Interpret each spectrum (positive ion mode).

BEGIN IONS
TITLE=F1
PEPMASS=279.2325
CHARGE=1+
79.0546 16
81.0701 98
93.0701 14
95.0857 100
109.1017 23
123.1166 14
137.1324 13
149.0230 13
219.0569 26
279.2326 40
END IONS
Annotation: Ion formula C18H31O2+; adduct and structure open. Retention 694 s.

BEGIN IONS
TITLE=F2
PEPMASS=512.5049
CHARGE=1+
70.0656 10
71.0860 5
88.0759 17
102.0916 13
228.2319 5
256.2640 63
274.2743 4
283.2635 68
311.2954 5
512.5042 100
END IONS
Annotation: Ion formula C32H66NO3+; adduct and structure open. Retention 573 s.

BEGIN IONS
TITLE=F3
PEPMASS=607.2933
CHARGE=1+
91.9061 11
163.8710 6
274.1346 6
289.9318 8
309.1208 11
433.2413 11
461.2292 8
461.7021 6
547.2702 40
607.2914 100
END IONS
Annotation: Not annotated. Retention 666 s.

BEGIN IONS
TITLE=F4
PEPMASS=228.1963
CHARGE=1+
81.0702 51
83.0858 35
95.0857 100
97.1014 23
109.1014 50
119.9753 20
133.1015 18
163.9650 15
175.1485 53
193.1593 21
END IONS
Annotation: Ion formula C13H26NO2+; adduct and structure open. Retention 589 s.

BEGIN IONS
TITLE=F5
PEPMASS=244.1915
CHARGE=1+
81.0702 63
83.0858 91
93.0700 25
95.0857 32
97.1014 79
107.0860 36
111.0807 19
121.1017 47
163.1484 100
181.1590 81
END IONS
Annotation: Ion formula C13H26NO3+; adduct and structure open. Retention 591 s.

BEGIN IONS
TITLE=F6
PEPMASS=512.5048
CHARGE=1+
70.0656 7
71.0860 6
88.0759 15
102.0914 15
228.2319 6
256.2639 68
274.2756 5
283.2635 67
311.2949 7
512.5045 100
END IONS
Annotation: Ion formula C32H66NO3+; adduct and structure open. Retention 631 s.

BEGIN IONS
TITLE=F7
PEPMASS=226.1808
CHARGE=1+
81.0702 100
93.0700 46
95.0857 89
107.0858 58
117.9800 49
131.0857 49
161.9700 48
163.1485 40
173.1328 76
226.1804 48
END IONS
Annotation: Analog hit: Brassylic acid | O=C(O)CCCCCCCCCCCC(=O)O | [M+H-H2O]+ | delta -0.9840 | +HN -O. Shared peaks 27, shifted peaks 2. That gives C13H24NO2+. Treat the relationship as a lead only. Retention 590 s.

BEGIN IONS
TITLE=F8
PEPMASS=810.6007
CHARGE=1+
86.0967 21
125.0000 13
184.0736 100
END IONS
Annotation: Fragments are those of a phosphatidylcholine. Mass fits PC 38:4, C46H84NO8P, as [M+H]+. Retention 738 s.

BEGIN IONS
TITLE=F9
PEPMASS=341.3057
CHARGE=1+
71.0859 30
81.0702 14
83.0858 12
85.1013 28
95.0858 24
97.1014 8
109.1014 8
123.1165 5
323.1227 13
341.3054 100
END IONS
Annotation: Ion formula C21H41O3+; adduct and structure open. Retention 610 s.

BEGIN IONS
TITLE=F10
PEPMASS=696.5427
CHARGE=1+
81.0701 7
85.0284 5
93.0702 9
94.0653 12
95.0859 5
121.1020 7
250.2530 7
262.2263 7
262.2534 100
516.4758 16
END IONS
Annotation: Ion C40H74NO8+, likely [M+H]+ of C40H73NO8; structure open. Likely class: Sphingolipids. Retention 728 s.

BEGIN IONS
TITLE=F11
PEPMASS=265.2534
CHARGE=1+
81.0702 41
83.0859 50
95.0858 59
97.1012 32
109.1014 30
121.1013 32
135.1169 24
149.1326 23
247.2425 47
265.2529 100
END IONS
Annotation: Ion formula C18H33O+; adduct and structure open. Retention 595 s.

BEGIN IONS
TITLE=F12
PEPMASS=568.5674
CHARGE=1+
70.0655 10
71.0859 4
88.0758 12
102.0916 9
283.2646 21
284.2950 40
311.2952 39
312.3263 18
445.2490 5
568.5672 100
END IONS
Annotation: Ion formula C36H74NO3+; adduct and structure open. Retention 665 s.

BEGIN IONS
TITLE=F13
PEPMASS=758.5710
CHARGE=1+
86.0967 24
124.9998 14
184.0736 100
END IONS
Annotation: Lipid: PC 34:2 (C42H80NO8P, [M+H]+). Retention 578 s.

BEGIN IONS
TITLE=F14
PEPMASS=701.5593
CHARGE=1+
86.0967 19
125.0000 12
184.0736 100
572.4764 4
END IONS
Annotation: [M+H]+ of SM 34:2;O2, C39H77N2O6P (rule-based lipid annotation). Sum composition; the individual chains are not resolved. Retention 711 s.

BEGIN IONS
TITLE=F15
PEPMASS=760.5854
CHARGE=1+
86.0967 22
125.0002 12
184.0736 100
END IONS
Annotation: Fragments are those of a phosphatidylcholine. Mass fits PC 34:1, C42H82NO8P, as [M+H]+. Sum composition; the individual chains are not resolved. Retention 599 s.

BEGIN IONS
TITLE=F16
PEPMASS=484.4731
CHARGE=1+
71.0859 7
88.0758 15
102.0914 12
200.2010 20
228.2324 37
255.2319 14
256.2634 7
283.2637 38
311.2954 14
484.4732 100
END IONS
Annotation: Ion formula C30H62NO3+; adduct and structure open. Retention 734 s.

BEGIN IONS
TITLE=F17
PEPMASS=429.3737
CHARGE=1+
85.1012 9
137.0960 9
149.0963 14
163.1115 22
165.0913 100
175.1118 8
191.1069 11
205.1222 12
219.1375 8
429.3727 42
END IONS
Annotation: Ion formula C29H49O2+; adduct and structure open. Retention 847 s.

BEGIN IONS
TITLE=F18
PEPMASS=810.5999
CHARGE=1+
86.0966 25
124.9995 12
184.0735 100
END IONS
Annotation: PC 38:4, C46H84NO8P, [M+H]+; phosphatidylcholine by its class-specific fragments. Retention 683 s.

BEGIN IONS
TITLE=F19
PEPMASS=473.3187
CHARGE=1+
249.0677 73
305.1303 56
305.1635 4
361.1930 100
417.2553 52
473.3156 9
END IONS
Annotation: Ion C29H46O3P+, likely [M+H]+ of C29H45O3P; structure open. Retention 705 s.
Possible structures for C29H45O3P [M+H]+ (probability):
- CC(C)(C)c1ccc(OP(C)(=O)Oc2ccc(C(C)(C)C)cc2C(C)(C)C)c(C(C)(C)C)c1 (0.25)
- bis(2,4-ditert-butylphenyl) methyl phosphite, COP(Oc1ccc(C(C)(C)C)cc1C(C)(C)C)Oc1ccc(C(C)(C)C)cc1C(C)(C)C (0.14)
- Cc1cc(C(C)(C)C)c(OP(O)Oc2ccc(C(C)(C)C)cc2C(C)(C)C)c(C(C)(C)C)c1 (0.11)
- something else (0.50)

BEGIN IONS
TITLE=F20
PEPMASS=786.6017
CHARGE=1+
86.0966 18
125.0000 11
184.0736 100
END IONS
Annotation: phosphatidylcholine; PC 36:2; C44H84NO8P; [M+H]+. Retention 708 s.

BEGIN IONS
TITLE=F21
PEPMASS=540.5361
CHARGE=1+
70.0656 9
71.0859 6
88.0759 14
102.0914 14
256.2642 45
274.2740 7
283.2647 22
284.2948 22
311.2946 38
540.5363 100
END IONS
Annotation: Ion formula C34H70NO3+; adduct and structure open. Retention 576 s.

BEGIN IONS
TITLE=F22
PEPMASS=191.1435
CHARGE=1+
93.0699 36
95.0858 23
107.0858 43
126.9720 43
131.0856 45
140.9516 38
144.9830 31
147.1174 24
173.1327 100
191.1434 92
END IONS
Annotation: Ion formula C13H19O+; adduct and structure open. Retention 576 s.

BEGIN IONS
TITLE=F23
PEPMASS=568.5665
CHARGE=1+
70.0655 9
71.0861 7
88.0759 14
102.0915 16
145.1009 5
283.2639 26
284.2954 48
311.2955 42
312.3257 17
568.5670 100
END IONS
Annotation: Ion formula C36H74NO3+; adduct and structure open. Likely class: Fatty Acyls. Retention 703 s.

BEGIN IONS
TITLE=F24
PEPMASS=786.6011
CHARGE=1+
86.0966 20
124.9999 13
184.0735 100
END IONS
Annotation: Lipid: PC 36:2 (C44H84NO8P, [M+H]+). Retention 738 s.

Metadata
The study covers: Homo sapiens, Solanum lycopersicum
Instrument: Q Exactive
Extract: 70/30 methanol/water, SPE
Group: mixture percent fecal 1_fecal 2_tomato_serum: 0_0_0_100
Method: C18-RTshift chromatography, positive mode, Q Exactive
Material: human serum (NIST SRM 1950)
Title: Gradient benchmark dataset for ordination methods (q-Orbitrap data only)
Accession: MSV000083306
